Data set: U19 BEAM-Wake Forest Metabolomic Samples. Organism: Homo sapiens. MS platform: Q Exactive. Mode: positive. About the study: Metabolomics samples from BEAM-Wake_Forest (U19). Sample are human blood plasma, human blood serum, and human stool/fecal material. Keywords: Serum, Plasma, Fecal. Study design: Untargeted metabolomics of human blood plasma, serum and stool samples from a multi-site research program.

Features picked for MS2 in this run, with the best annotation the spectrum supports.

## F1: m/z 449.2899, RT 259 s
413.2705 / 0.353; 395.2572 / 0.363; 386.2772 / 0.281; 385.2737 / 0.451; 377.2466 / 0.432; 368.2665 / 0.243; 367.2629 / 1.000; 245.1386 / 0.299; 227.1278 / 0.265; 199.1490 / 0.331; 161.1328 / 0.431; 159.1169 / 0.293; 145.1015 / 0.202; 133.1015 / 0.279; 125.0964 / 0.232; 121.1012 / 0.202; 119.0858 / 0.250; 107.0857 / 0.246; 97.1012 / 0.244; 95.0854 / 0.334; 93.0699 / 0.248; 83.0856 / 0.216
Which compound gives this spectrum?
Composition C26H41O6+; not identified further. (p = 1.00)

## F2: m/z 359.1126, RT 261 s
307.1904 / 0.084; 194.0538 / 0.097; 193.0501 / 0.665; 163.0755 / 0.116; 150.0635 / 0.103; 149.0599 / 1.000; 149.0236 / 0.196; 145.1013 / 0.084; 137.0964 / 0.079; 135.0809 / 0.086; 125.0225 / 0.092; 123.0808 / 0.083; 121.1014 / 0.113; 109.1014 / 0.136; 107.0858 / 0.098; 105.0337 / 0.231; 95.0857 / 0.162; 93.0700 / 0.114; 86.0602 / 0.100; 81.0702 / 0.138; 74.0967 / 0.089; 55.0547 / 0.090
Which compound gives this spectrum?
C19H19O7+; most likely C19H18O7 as [M+H]+. No structure assigned. (p = 0.95)

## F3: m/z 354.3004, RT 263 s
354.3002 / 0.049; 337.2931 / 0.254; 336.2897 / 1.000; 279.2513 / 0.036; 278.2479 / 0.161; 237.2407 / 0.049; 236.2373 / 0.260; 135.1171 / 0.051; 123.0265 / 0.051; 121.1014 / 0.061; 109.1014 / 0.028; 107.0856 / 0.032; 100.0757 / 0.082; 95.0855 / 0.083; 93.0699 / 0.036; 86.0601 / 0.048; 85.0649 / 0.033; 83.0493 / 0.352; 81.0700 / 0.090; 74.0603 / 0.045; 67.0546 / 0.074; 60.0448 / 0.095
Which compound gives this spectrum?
Fragment formulas: 336.2897 C21H38NO2+, 278.2479 C18H32NO+, 236.2373 C16H30N+, 83.0493 C5H7O+. C21H40NO3+; most likely C21H39NO3 as [M+H]+. No structure assigned. (p = 0.95)

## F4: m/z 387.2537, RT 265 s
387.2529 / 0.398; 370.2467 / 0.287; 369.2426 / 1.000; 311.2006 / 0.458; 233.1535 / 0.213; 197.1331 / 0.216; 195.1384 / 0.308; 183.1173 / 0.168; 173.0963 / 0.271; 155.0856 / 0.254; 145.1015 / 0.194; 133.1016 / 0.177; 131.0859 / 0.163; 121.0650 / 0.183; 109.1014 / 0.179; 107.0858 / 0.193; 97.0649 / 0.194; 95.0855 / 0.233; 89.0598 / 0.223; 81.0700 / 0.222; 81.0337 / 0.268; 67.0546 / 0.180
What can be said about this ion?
Main product ions: 369.2426 C24H33O3+, 311.2006 C21H27O2+, 195.1384 C12H19O2+. Composition C24H35O4+; not identified further. Class: Steroids and steroid derivatives. (p = 1.00).
Possible structures (probability): 0.30 12alpha-hydroxy-3-oxochola-4,6-dien-24-oate, CC(CCC(=O)O)C1CCC2C3C=CC4=CC(=O)CCC4(C)C3CC(O)C12C as [M+H]+; 0.05 7alpha,12alpha-dihydroxy-3-oxochol-4-en-24-oate, CC(CCC(=O)O)C1CCC2C3C(O)CC4=CC(=O)CCC4(C)C3CC(O)C12C as [M+H-H2O]+; 0.65 something else

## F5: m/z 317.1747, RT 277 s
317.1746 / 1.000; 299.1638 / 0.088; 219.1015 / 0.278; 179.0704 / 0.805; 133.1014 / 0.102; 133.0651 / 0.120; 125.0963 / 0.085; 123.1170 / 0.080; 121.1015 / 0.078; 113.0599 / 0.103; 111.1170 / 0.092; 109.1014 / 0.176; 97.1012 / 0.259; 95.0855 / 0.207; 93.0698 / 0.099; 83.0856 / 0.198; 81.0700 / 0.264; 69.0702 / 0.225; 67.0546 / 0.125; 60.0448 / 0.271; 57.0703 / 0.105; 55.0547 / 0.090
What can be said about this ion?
Fragments: 219.1015 C13H15O3+, 179.0704 C10H11O3+, 97.1012 C7H13+, 95.0855 C7H11+, 81.0700 C6H9+, 69.0702 C5H9+. Composition C19H25O4+; not identified further. (p = 0.99)

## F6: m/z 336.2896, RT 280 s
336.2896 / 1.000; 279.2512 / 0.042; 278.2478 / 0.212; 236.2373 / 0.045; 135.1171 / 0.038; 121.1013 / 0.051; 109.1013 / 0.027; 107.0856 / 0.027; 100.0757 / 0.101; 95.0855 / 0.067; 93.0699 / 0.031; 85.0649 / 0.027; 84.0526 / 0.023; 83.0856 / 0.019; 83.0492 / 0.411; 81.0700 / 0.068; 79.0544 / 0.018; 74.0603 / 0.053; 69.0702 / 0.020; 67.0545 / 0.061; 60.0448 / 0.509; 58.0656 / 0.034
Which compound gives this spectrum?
Main product ions: 278.2478 C18H32NO+, 100.0757 C5H10NO+, 83.0492 C5H7O+, 60.0448 C2H6NO+. Composition C21H38NO2+; not identified further. (p = 0.99)

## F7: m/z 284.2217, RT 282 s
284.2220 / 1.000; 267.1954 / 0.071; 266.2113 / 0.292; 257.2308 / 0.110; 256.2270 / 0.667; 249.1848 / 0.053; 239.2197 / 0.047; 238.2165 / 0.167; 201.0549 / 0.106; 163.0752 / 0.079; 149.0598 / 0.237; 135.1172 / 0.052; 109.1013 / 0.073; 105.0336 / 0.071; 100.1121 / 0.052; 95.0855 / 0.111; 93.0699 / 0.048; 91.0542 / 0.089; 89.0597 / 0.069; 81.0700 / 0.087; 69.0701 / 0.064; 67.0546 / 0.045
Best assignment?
Fragments: 266.2113 C16H28NO2+, 256.2270 C15H30NO2+, 149.0598 C9H9O2+. Composition C16H30NO3+; not identified further. (p = 0.96)

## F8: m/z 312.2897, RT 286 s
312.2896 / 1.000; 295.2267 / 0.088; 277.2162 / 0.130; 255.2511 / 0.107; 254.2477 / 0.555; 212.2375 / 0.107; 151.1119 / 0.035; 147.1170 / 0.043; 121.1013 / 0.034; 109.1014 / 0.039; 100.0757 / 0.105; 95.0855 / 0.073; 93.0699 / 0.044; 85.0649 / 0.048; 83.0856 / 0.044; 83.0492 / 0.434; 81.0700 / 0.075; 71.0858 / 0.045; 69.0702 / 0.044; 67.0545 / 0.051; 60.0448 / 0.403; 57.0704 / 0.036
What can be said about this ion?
Fragments: 254.2477 C16H32NO+, 212.2375 C14H30N+, 100.0757 C5H10NO+, 83.0492 C5H7O+, 81.0700 C6H9+, 60.0448 C2H6NO+. Ion formula probably C19H38NO2+. (p = 0.77)

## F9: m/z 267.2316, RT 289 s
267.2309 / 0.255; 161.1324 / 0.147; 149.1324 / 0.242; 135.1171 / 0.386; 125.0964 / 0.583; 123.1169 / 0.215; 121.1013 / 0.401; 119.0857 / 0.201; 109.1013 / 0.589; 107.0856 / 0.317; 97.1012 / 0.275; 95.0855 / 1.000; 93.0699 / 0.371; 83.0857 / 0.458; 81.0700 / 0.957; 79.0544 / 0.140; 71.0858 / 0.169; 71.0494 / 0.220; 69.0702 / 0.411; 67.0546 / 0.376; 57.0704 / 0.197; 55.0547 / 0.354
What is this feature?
Main product ions: 109.1013 C8H13+, 95.0855 C7H11+, 81.0700 C6H9+. Composition C17H31O2+; not identified further. (p = 1.00)

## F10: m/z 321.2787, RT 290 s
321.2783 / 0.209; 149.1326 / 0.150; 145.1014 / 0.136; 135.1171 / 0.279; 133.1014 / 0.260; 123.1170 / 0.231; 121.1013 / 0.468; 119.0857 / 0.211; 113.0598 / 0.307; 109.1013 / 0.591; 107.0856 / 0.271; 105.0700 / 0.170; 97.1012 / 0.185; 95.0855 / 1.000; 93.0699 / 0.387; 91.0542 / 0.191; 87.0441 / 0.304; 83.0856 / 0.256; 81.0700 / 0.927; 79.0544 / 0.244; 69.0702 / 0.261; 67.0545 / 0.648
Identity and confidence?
Peaks explained: 121.1013 C9H13+, 109.1013 C8H13+, 95.0855 C7H11+, 93.0699 C7H9+, 81.0700 C6H9+, 67.0545 C5H7+. Composition C21H37O2+; not identified further. (p = 1.00)

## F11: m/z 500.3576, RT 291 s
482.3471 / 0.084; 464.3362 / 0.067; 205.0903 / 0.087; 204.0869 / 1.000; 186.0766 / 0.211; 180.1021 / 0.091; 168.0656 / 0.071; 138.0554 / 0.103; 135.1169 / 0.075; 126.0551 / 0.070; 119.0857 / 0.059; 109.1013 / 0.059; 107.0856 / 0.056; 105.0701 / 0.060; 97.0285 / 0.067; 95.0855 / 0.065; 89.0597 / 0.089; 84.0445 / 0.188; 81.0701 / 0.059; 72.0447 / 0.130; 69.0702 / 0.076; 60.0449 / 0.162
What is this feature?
Main product ions: 204.0869 C8H14NO5+, 186.0766 C8H12NO4+. C27H50NO7+; most likely C27H49NO7 as [M+H]+. No structure assigned. (p = 0.85)

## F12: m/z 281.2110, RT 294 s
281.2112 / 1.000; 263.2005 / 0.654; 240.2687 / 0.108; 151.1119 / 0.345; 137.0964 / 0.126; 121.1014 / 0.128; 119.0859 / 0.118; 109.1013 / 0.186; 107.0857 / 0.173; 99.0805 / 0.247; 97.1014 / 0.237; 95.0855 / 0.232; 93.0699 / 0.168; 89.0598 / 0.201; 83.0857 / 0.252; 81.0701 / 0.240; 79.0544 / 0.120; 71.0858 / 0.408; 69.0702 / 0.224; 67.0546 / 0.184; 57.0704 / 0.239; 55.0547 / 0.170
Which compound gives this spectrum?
Assigned ions: 263.2005 C17H27O2+, 151.1119 C10H15O+, 71.0858 C5H11+. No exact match. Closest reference: FA 18:3;O ([M+H]+ 295.2268), shifted by -14.0157 (-CH2). 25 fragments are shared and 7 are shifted. Formula C17H28O3, [M+H]+. Treat the relationship as a lead only.

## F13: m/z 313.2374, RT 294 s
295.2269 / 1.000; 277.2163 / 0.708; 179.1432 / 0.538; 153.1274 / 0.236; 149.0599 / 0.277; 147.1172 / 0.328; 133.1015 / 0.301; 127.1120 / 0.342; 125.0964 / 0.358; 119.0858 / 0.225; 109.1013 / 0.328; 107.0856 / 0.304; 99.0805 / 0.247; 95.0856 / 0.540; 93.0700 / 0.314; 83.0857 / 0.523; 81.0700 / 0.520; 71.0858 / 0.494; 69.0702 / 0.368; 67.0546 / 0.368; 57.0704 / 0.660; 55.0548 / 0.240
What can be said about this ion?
Assigned ions: 295.2269 C18H31O3+, 277.2163 C18H29O2+, 57.0704 C4H9+. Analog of FA 18:3;O; mass difference +18.0106, +H2O. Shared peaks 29, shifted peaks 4. Ion formula C18H33O4+. The link is tentative.

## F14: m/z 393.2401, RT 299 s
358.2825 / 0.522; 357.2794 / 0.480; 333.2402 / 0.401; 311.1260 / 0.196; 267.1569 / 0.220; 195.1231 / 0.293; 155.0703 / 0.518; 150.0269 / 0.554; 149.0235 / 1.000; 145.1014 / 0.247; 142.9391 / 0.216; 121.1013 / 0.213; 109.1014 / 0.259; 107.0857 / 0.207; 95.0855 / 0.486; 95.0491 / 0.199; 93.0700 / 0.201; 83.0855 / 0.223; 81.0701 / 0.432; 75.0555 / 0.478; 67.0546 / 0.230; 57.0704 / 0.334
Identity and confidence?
Composition C24H34NaO3+; not identified further. Another ion of the same compound would help confirm this. (p = 0.95)

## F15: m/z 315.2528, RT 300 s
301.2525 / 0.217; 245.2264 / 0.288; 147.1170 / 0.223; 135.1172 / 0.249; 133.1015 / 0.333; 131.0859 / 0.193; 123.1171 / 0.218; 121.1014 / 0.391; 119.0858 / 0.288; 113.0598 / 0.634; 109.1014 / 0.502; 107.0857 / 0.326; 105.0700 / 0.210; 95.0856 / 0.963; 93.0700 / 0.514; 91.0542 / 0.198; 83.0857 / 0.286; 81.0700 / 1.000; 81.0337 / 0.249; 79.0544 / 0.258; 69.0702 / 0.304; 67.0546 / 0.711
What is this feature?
Peaks explained: 95.0856 C7H11+, 81.0700 C6H9+. C18H35O4+; most likely C18H34O4 as [M+H]+. No structure assigned. Class: Fatty Acyls. (p = 0.78)

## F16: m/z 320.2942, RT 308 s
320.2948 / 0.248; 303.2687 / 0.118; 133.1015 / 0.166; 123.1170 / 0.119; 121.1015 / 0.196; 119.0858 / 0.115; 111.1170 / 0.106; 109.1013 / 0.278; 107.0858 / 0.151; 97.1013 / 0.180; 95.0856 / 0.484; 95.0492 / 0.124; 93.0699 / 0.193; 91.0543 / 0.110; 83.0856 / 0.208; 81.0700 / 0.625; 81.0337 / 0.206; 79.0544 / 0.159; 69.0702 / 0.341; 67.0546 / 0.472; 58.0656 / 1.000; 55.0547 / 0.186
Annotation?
Composition C21H38NO+; not identified further. (p = 0.98)

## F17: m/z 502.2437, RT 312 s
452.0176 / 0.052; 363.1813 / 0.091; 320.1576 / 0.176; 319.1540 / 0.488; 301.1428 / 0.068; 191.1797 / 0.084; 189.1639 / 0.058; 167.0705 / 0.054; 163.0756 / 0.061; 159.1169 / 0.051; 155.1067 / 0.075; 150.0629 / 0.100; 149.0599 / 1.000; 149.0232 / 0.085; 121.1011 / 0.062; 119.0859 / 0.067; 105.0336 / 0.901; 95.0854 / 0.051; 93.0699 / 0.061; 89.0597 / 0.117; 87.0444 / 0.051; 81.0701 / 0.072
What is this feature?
Main product ions: 149.0599 C9H9O2+, 105.0336 C7H5O+. C27H36NO8+; most likely C27H32O8 as [M+NH4]+. No structure assigned. (p = 0.94).
Possible structures for C27H32O8 [M+NH4]+ (probability): 0.17 O=C(CCCCCCCC(=O)OCCOC(=O)c1ccccc1)OCCOC(=O)c1ccccc1 (in silico); 0.83 something else

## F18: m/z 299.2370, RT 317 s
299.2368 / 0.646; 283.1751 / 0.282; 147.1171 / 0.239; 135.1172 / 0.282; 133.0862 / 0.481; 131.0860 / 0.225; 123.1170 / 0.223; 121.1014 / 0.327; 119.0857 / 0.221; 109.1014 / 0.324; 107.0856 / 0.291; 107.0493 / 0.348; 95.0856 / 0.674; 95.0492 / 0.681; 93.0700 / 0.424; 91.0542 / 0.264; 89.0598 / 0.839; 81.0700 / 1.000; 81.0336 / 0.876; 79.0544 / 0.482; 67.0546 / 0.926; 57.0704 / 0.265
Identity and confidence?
Main product ions: 81.0700 C6H9+, 81.0336 C5H5O+, 67.0546 C5H7+. Composition C21H31O+; not identified further. (p = 0.99)

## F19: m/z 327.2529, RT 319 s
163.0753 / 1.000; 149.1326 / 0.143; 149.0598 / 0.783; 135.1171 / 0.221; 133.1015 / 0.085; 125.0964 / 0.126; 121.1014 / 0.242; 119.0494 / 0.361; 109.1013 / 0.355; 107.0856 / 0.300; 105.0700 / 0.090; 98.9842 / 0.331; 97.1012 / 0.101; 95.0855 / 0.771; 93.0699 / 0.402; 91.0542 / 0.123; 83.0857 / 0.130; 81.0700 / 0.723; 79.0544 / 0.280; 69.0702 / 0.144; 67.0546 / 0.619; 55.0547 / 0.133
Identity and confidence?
Fragment formulas: 163.0753 C10H11O2+, 149.0598 C9H9O2+, 95.0855 C7H11+. Composition C19H35O4+; not identified further. (p = 1.00)

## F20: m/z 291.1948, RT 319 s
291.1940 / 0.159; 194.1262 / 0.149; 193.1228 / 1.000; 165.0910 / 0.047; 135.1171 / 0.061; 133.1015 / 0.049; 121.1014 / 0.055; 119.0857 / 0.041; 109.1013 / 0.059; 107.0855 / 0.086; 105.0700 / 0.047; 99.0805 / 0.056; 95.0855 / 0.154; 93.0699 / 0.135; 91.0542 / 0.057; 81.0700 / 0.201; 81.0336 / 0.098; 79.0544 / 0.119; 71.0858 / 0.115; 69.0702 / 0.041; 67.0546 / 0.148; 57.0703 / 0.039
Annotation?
Main product ions: 193.1228 C12H17O2+, 81.0700 C6H9+. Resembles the [M+H-H2O]+ spectrum of FA 18:3;O (m/z 277.2162); the precursor differs by +O -H2. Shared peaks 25, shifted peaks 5. That gives C18H27O3+. The formula is firmer than the structure.

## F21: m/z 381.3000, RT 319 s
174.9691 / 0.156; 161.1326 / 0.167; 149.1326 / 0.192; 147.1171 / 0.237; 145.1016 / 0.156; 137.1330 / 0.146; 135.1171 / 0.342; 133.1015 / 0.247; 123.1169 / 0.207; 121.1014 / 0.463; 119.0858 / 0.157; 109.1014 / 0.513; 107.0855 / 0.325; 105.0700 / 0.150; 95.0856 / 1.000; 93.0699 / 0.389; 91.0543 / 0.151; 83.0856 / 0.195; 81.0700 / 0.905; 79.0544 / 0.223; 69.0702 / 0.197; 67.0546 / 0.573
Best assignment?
Main product ions: 121.1014 C9H13+, 109.1014 C8H13+, 95.0856 C7H11+, 93.0699 C7H9+, 81.0700 C6H9+, 67.0546 C5H7+. Composition C23H41O4+; not identified further. Class: Glycerolipids. (p = 1.00)

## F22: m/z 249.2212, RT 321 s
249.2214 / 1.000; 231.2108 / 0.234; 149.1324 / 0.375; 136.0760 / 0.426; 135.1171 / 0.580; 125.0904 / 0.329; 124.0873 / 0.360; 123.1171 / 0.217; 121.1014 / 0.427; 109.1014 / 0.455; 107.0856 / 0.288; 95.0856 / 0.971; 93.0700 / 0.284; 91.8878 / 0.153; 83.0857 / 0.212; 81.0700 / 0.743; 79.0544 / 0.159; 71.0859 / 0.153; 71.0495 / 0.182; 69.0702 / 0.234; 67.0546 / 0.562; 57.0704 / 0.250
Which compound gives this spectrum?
Composition C17H29O+; not identified further. (p = 1.00)

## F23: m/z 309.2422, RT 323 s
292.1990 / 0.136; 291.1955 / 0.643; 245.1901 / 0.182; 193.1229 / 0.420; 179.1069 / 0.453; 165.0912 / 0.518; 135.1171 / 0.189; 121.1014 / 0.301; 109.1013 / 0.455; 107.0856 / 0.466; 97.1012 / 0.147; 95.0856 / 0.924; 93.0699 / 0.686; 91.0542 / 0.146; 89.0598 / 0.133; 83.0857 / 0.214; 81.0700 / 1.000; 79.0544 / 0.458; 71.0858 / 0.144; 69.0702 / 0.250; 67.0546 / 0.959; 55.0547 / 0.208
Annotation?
Fragments: 95.0856 C7H11+, 93.0699 C7H9+, 81.0700 C6H9+, 67.0546 C5H7+. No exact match. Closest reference: FA 18:2 ([M+H-H2O]+ 263.2369), shifted by +46.0055 (+CH2O2). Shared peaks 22, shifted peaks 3. That gives C19H33O3+. Treat the relationship as a lead only.

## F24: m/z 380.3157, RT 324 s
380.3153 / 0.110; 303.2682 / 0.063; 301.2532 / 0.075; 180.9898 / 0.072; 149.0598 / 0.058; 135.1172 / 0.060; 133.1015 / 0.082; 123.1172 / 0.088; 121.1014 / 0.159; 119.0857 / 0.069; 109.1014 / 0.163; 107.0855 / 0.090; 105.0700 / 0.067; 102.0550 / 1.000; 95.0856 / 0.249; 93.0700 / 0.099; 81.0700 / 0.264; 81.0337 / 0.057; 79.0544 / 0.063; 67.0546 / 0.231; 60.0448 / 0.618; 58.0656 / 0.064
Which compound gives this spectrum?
Fragments: 109.1014 C8H13+, 102.0550 C4H8NO2+, 95.0856 C7H11+, 81.0700 C6H9+, 67.0546 C5H7+, 60.0448 C2H6NO+. Composition C23H42NO3+; not identified further. (p = 0.96)

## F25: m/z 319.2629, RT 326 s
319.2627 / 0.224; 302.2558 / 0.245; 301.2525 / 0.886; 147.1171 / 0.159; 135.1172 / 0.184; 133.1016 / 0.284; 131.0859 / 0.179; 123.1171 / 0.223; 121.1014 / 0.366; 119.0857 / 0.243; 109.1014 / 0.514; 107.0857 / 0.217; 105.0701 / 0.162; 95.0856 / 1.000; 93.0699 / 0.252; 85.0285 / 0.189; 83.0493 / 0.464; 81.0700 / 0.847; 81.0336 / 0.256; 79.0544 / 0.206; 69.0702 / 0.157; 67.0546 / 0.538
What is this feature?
Assigned ions: 301.2525 C21H33O+, 95.0856 C7H11+, 81.0700 C6H9+, 67.0546 C5H7+. Composition C21H35O2+; not identified further. (p = 1.00)
